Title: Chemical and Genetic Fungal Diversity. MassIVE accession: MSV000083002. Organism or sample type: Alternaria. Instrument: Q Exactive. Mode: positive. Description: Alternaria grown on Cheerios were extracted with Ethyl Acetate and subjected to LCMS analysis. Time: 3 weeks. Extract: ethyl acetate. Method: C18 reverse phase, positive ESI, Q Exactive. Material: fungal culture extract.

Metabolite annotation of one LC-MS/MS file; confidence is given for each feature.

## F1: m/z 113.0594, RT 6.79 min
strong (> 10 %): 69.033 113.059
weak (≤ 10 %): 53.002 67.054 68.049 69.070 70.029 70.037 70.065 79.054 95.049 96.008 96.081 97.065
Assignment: Composition C6H9O2+; not identified further.
Assigned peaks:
69.033 = C4H5O+ loss of C2H4O
69.070 = C5H9+ loss of CO2
113.059 = C6H9O2+ (precursor)
Candidates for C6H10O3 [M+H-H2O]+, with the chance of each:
(Hydroxyethyl)methacrylate, C=C(C)C(=O)OCCO (0.39)
none of these (0.61)

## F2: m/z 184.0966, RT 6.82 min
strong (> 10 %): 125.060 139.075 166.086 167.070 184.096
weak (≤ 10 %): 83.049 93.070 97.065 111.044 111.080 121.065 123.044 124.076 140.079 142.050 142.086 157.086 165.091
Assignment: C9H14NO3+; most likely C9H13NO3 as [M+H]+. No structure assigned.
Assigned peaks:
83.049 = C5H7O+
93.070 = C7H9+ loss of C2H5NO3
97.065 = C6H9O+ loss of C3H5NO2
111.044 = C6H7O2+ loss of C3H7NO
111.080 = C7H11O+ loss of C2H3NO2
121.065 = C8H9O+ loss of CH5NO2
123.044 = C7H7O2+ loss of C2H7NO
124.076 = C7H10NO+ loss of C2H4O2
125.060 = C7H9O2+ loss of C2H5NO
139.075 = C8H11O2+ loss of CH3NO
142.050 = C6H8NO3+ loss of C3H6
142.086 = C7H12NO2+ loss of C2H2O
157.086 = C8H13O3+ loss of HCN
166.086 = C9H12NO2+ loss of H2O
167.070 = C9H11O3+ loss of NH3
184.096 = C9H14NO3+ (precursor)
Candidates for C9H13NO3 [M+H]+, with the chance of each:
3-Aipta, CC(=O)C1=C(O)C(C(C)C)NC1=O (0.15)
none of these (0.85)

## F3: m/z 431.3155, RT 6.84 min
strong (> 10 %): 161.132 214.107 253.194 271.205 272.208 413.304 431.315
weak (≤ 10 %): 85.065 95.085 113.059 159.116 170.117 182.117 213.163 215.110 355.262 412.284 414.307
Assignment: C27H43O4+; most likely C27H42O4 as [M+H]+. No structure assigned.
Assigned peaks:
85.065 = C5H9O+
113.059 = C6H9O2+
161.132 = C12H17+
253.194 = C19H25+
271.205 = C19H27O+
355.262 = C24H35O2+ loss of C3H8O2
413.304 = C27H41O3+ loss of H2O
431.315 = C27H43O4+ (precursor)

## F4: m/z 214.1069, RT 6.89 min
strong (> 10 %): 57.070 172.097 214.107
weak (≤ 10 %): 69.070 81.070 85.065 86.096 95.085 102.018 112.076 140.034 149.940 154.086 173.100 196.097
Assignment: Composition C10H16NO4+; not identified further.
Assigned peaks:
57.070 = C4H9+
85.065 = C5H9O+
86.096 = C5H12N+
140.034 = C6H6NO3+ loss of C4H10O
172.097 = C8H14NO3+ loss of C2H2O
196.097 = C10H14NO3+ loss of H2O
214.107 = C10H16NO4+ (precursor)

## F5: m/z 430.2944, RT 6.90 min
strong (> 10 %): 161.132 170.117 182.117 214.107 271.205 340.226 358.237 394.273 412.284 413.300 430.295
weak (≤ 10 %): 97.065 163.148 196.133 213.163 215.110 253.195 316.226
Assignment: [M+H]+ of C26H39NO4; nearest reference CCC(C)c1c(O)c(C(=O)C2C3C(C)CC(C)CC3C=CC2C2(C)OC2C)c(O)n1C, or a close isomer.
Assigned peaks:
97.065 = C6H9O+
161.132 = C12H17+
163.148 = C12H19+
170.117 = C9H16NO2+
182.117 = C10H16NO2+
196.133 = C11H18NO2+
213.163 = C16H21+
214.107 = C10H16NO4+
316.226 = C20H30NO2+
340.226 = C22H30NO2+ loss of C4H10O2
358.237 = C22H32NO3+ loss of C4H8O
394.273 = C26H36NO2+ loss of 2 H2O
412.284 = C26H38NO3+ loss of H2O
430.295 = C26H40NO4+ (precursor)

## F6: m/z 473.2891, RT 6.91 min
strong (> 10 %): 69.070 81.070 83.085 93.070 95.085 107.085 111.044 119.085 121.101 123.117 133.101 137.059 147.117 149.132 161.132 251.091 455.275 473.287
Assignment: Composition C28H41O6+; not identified further.
Assigned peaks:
69.070 = C5H9+
81.070 = C6H9+
83.085 = C6H11+
93.070 = C7H9+
95.085 = C7H11+
107.085 = C8H11+
111.044 = C6H7O2+
119.085 = C9H11+
123.117 = C9H15+
133.101 = C10H13+
137.059 = C8H9O2+
147.117 = C11H15+
149.132 = C11H17+
161.132 = C12H17+
251.091 = C13H15O5+
473.287 = C28H41O6+ (precursor)

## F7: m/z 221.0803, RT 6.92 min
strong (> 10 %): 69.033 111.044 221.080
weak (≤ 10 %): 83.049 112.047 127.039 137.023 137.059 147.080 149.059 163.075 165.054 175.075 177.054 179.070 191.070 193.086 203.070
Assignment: Composition C12H13O4+; not identified further.
Assigned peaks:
69.033 = C4H5O+
83.049 = C5H7O+
111.044 = C6H7O2+
137.023 = C7H5O3+ loss of C5H8O
165.054 = C9H9O3+ loss of C3H4O
175.075 = C11H11O2+ loss of CH2O2
177.054 = C10H9O3+ loss of C2H4O
191.070 = C11H11O3+ loss of CH2O
193.086 = C11H13O3+ loss of CO
203.070 = C12H11O3+ loss of H2O
221.080 = C12H13O4+ (precursor)

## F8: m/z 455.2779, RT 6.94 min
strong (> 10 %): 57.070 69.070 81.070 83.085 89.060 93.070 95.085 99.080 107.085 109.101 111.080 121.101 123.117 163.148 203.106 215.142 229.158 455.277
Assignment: Composition C28H39O5+; not identified further.
Assigned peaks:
57.070 = C4H9+
69.070 = C5H9+
81.070 = C6H9+
83.085 = C6H11+
93.070 = C7H9+
95.085 = C7H11+
99.080 = C6H11O+
107.085 = C8H11+
109.101 = C8H13+
111.080 = C7H11O+
123.117 = C9H15+
163.148 = C12H19+
203.106 = C13H15O2+
215.142 = C15H19O+
229.158 = C16H21O+
455.277 = C28H39O5+ (precursor)
Candidates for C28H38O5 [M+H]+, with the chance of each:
CC(=O)OC1CC2C(C)(C)CCCC2(C)C2CCC3(C)C(=CC(=O)OC3c3ccoc3)C12C (0.10)
none of these (0.90)

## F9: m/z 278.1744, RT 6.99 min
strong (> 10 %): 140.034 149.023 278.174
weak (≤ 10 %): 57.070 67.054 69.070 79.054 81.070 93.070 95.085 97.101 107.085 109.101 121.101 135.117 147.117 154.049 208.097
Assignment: C16H24NO3+; most likely C16H23NO3 as [M+H]+. No structure assigned.
Assigned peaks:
57.070 = C4H9+
67.054 = C5H7+
69.070 = C5H9+
79.054 = C6H7+
81.070 = C6H9+
93.070 = C7H9+
95.085 = C7H11+
97.101 = C7H13+
107.085 = C8H11+
109.101 = C8H13+
135.117 = C10H15+
140.034 = C6H6NO3+
147.117 = C11H15+
149.023 = C8H5O3+
154.049 = C7H8NO3+
208.097 = C11H14NO3+ loss of C5H10
278.174 = C16H24NO3+ (precursor)
Candidates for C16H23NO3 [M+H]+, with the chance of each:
Cordypyridone B, C=CC1(C)CC(C)CC(C)C1c1c(O)ccn(O)c1=O (0.18)
CC1CC(C)C2c3c(ccn(O)c3=O)OC(C)C2(C)C1 (0.08)
Asperpyridone A, COn1ccc2c(c1=O)C1C(C)CC(C)CC1C(C)O2 (0.04)
Hypocrellutin A, CC1CC(C)C2c3c(ccn(O)c3=O)OC(C)(C1)C2C (0.04)
Methyl pyridoxatin, C=CC1CC(C)CC(C)C1c1c(O)ccn(OC)c1=O (0.03)
none of these (0.63)

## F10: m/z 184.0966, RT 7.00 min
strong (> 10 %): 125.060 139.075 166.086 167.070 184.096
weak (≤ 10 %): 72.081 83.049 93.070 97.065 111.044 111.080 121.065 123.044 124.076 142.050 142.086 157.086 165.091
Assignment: C9H14NO3+; most likely C9H13NO3 as [M+H]+. No structure assigned.
Assigned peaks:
72.081 = C4H10N+
83.049 = C5H7O+
93.070 = C7H9+ loss of C2H5NO3
97.065 = C6H9O+ loss of C3H5NO2
111.044 = C6H7O2+ loss of C3H7NO
111.080 = C7H11O+ loss of C2H3NO2
121.065 = C8H9O+ loss of CH5NO2
123.044 = C7H7O2+ loss of C2H7NO
124.076 = C7H10NO+ loss of C2H4O2
125.060 = C7H9O2+ loss of C2H5NO
139.075 = C8H11O2+ loss of CH3NO
142.050 = C6H8NO3+ loss of C3H6
142.086 = C7H12NO2+ loss of C2H2O
157.086 = C8H13O3+ loss of HCN
166.086 = C9H12NO2+ loss of H2O
167.070 = C9H11O3+ loss of NH3
184.096 = C9H14NO3+ (precursor)
Candidates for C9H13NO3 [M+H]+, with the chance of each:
3-Aipta, CC(=O)C1=C(O)C(C(C)C)NC1=O (0.15)
none of these (0.85)

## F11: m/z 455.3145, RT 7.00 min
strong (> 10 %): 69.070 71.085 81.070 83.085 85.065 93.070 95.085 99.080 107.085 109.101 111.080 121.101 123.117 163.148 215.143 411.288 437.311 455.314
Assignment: Composition C29H43O4+; not identified further.
Assigned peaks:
69.070 = C5H9+
71.085 = C5H11+
81.070 = C6H9+
83.085 = C6H11+
85.065 = C5H9O+
93.070 = C7H9+
95.085 = C7H11+
99.080 = C6H11O+
107.085 = C8H11+
109.101 = C8H13+
111.080 = C7H11O+
123.117 = C9H15+
163.148 = C12H19+
215.143 = C15H19O+
411.288 = C27H39O3+ loss of C2H4O
455.314 = C29H43O4+ (precursor)

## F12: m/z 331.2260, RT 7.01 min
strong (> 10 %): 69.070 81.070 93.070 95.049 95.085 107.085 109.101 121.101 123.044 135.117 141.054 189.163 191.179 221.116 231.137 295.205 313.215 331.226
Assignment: C21H31O3+; most likely C21H30O3 as [M+H]+. No structure assigned. Class: Prenol lipids.
Assigned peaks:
69.070 = C5H9+
81.070 = C6H9+
93.070 = C7H9+
95.049 = C6H7O+
95.085 = C7H11+
107.085 = C8H11+
109.101 = C8H13+
123.044 = C7H7O2+
135.117 = C10H15+
141.054 = C7H9O3+
189.163 = C14H21+
191.179 = C14H23+
221.116 = C13H17O3+
231.137 = C15H19O2+
295.205 = C21H27O+ loss of 2 H2O
313.215 = C21H29O2+ loss of H2O
331.226 = C21H31O3+ (precursor)
